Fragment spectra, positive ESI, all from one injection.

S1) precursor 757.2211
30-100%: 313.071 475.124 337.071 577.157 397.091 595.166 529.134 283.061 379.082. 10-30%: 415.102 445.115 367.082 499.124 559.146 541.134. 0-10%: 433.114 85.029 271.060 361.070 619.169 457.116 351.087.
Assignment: The ion is C33H41O20+. Class: Flavonoids. Confidence 1.00. RT = 1.9 min.
Peak assignments: 619.169 = C29H31O15+; 595.166 = C27H31O15+; 577.157 = C27H29O14+; 559.146 = C27H27O13+; 529.134 = C26H25O12+; 499.124 = C25H23O11+; 475.124 = C23H23O11+; 445.115 = C22H21O10+; 433.114 = C21H21O10+; 415.102 = C21H19O9+; 397.091 = C21H17O8+; 379.082 = C21H15O7+; 367.082 = C20H15O7+; 361.070 = C21H13O6+; 351.087 = C20H15O6+; 337.071 = C19H13O6+; 313.071 = C17H13O6+; 283.061 = C16H11O5+; 271.060 = C15H11O5+; 85.029 = C4H5O2+

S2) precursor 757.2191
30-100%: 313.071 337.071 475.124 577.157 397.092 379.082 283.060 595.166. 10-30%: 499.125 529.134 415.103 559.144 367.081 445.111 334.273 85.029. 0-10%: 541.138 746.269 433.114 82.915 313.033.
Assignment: The ion is C33H41O20+. Class: Flavonoids. Confidence 1.00. RT = 3.4 min.
Peak assignments: 595.166 = C27H31O15+; 577.157 = C27H29O14+; 559.144 = C27H27O13+; 541.138 = C20H29O17+; 529.134 = C26H25O12+; 499.125 = C25H23O11+; 475.124 = C23H23O11+; 433.114 = C21H21O10+; 415.103 = C21H19O9+; 397.092 = C21H17O8+; 379.082 = C21H15O7+; 367.081 = C20H15O7+; 337.071 = C19H13O6+; 313.071 = C17H13O6+; 313.033 = C16H9O7+; 283.060 = C16H11O5+; 85.029 = C4H5O2+

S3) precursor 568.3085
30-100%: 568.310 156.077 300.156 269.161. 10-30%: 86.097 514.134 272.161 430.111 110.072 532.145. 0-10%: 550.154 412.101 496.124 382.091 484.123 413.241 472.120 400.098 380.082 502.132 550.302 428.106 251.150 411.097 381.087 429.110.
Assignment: Likely formula C25H41N7O8 ([M+H]+, ion C25H42N7O8+). Class: Polypeptides. Confidence 0.92. RT = 3.7 min.
Peak assignments: 568.310 = C25H42N7O8+ (precursor); 413.241 = C19H33N4O6+; 156.077 = C6H10N3O2+; 110.072 = C5H8N3+; 86.097 = C5H12N+

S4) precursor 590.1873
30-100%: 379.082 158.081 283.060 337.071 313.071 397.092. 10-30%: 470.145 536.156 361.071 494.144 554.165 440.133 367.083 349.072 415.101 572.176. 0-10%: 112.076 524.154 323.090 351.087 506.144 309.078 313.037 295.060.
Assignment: Likely formula C28H31NO13 ([M+H]+, ion C28H32NO13+). Confidence 0.95. RT = 3.8 min.
Peak assignments: 572.176 = C28H30NO12+ (loss of H2O); 554.165 = C28H28NO11+ (loss of 2 H2O); 536.156 = C28H26NO10+ (loss of 3 H2O); 524.154 = C27H26NO10+ (loss of CH6O3); 506.144 = C27H24NO9+ (loss of CH8O4); 494.144 = C26H24NO9+ (loss of C2H8O4); 470.145 = C24H24NO9+; 440.133 = C23H22NO8+; 415.101 = C21H19O9+; 397.092 = C21H17O8+; 379.082 = C21H15O7+; 367.083 = C20H15O7+; 351.087 = C20H15O6+; 349.072 = C20H13O6+; 337.071 = C19H13O6+; 323.090 = C19H15O5+; 313.071 = C17H13O6+; 309.078 = C18H13O5+; 295.060 = C17H11O5+; 283.060 = C16H11O5+; 158.081 = C7H12NO3+; 112.076 = C6H10NO+

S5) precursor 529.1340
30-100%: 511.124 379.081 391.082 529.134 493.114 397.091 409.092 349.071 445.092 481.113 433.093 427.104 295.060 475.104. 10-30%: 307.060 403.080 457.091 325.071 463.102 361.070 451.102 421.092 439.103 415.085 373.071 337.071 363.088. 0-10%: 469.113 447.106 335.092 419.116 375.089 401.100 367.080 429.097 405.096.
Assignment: The ion is C26H25O12+. Class: Flavonoids. Confidence 0.93. RT = 4.0 min.
Peak assignments: 529.134 = C26H25O12+ (precursor); 511.124 = C26H23O11+ (loss of H2O); 493.114 = C26H21O10+ (loss of 2 H2O); 481.113 = C25H21O10+ (loss of CH4O2); 475.104 = C26H19O9+ (loss of 3 H2O); 469.113 = C24H21O10+ (loss of C2H4O2); 463.102 = C25H19O9+ (loss of CH6O3); 457.091 = C26H17O8+ (loss of H8O4); 451.102 = C24H19O9+ (loss of C2H6O3); 447.106 = C25H19O8+ (loss of CH6O4); 445.092 = C25H17O8+ (loss of CH8O4); 439.103 = C23H19O9+ (loss of C3H6O3); 433.093 = C24H17O8+ (loss of C2H8O4); 429.097 = C25H17O7+; 427.104 = C22H19O9+; 421.092 = C23H17O8+; 409.092 = C22H17O8+; 405.096 = C23H17O7+; 403.080 = C23H15O7+; 397.091 = C21H17O8+; 391.082 = C22H15O7+; 379.081 = C21H15O7+; 367.080 = C20H15O7+; 363.088 = C21H15O6+; 361.070 = C21H13O6+; 349.071 = C20H13O6+; 337.071 = C19H13O6+; 335.092 = C20H15O5+; 325.071 = C18H13O6+; 307.060 = C18H11O5+; 295.060 = C17H11O5+

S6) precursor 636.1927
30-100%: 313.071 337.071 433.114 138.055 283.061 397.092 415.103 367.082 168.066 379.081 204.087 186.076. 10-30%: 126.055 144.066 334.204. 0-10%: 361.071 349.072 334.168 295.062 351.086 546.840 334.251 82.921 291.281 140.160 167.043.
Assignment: Likely formula C29H33NO15 ([M+H]+, ion C29H34NO15+). Class: Flavonoids. Confidence 0.98. RT = 4.1 min.
Peak assignments: 433.114 = C21H21O10+; 415.103 = C21H19O9+; 397.092 = C21H17O8+; 379.081 = C21H15O7+; 367.082 = C20H15O7+; 351.086 = C20H15O6+; 349.072 = C20H13O6+; 337.071 = C19H13O6+; 313.071 = C17H13O6+; 295.062 = C17H11O5+; 283.061 = C16H11O5+; 204.087 = C8H14NO5+; 186.076 = C8H12NO4+; 168.066 = C8H10NO3+; 144.066 = C6H10NO3+; 138.055 = C7H8NO2+; 126.055 = C6H8NO2+
Chance of each structure for C29H33NO15 [M+H]+: CC(=O)NC1C(OC2C(c3c(O)cc4oc(-c5ccc(O)cc5)cc(=O)c4c3O)OC(CO)C(O)C2O)OC(CO)C(O)C1O (in silico) 14%; CC(=O)NC1C(Oc2cc3oc(-c4ccc(O)cc4)cc(=O)c3c(O)c2C2OC(CO)C(O)C(O)C2O)OC(CO)C(O)C1O (in silico) 5%; none of these 81%

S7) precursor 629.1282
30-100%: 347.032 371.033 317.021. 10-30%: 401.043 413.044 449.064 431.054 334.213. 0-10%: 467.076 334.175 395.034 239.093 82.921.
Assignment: Likely formula C27H29ClO15 ([M+H]+, ion C27H30ClO15+). Class: Flavonoids. Confidence 0.97. RT = 4.6 min.
Peak assignments: 467.076 = C21H20ClO10+; 449.064 = C21H18ClO9+; 431.054 = C21H16ClO8+; 401.043 = C20H14ClO7+; 371.033 = C19H12ClO6+; 347.032 = C17H12ClO6+; 317.021 = C16H10ClO5+; 239.093 = C12H15O5+

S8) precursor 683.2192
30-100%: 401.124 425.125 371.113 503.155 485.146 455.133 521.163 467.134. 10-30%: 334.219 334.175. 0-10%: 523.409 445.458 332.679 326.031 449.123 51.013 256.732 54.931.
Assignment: Likely formula C31H38O17 ([M+H]+, ion C31H39O17+). Confidence 0.90. RT = 4.7 min.
Peak assignments: 521.163 = C25H29O12+; 503.155 = C25H27O11+; 485.146 = C25H25O10+; 455.133 = C24H23O9+; 425.125 = C23H21O8+; 401.124 = C21H21O8+; 371.113 = C20H19O7+

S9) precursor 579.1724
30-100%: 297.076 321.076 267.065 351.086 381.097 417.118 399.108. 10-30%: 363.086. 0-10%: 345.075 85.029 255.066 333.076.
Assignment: Likely formula C27H30O14 ([M+H]+, ion C27H31O14+). Class: Flavonoids. Confidence 0.99. RT = 4.7 min.
Peak assignments: 417.118 = C21H21O9+; 399.108 = C21H19O8+; 381.097 = C21H17O7+; 351.086 = C20H15O6+; 321.076 = C19H13O5+; 297.076 = C17H13O5+; 267.065 = C16H11O4+; 255.066 = C15H11O4+; 85.029 = C4H5O2+

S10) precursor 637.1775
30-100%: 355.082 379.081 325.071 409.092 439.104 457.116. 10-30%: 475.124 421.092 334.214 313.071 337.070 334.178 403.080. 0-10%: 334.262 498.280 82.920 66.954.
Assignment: Likely formula C29H32O16 ([M+H]+, ion C29H33O16+). Confidence 0.98. RT = 4.8 min.
Peak assignments: 475.124 = C23H23O11+; 439.104 = C23H19O9+; 409.092 = C22H17O8+; 379.081 = C21H15O7+; 355.082 = C19H15O7+; 337.070 = C19H13O6+; 334.178 = C19H26O5+•; 325.071 = C18H13O6+; 313.071 = C17H13O6+

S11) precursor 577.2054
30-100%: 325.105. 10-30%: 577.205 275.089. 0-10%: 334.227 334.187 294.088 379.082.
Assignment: Likely formula C30H34O10 ([M+Na]+, ion C30H34NaO10+). Confidence 0.92. RT = 4.8 min.
Peak assignments: 577.205 = C30H34NaO10+ (precursor); 379.082 = C21H15O7+; 325.105 = C17H18NaO5+; 275.089 = C13H16NaO5+
Chance of each structure for C30H34O10 [M+Na]+: COC1=CC2(C=CC1=O)C(CO)C(c1ccc(O)c(OC)c1)OC2C(CO)Oc1ccc(C=CCO)cc1OC 12%; none of these 88%

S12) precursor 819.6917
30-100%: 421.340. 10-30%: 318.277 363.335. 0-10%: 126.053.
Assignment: The ion is C46H92N4NaO6+. Another ion of the same compound would help confirm this. Confidence 0.91. RT = 7.8 min.
Peak assignments: 126.053 = C4H9NNaO2+

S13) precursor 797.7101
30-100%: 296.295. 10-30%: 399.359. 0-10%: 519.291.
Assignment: The ion is C46H93N4O6+. Class: Carboxylic acids and derivatives. Confidence 0.93. RT = 7.8 min.
Peak assignments: 399.359 = C23H47N2O3+; 296.295 = C19H38NO+
Chance of each structure for C23H46N2O3 [2M+H]+: pendecamaine, CCCCCCCCCCCCCCCC(=O)NCCC[N+](C)(C)CC(=O)[O-] 30%; none of these 70%

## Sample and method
Source: Passiflora incarnata
Mass spectrometer: Orbitrap Fusion
Material: stem
Setting: botanical garden, adult live plants
Project: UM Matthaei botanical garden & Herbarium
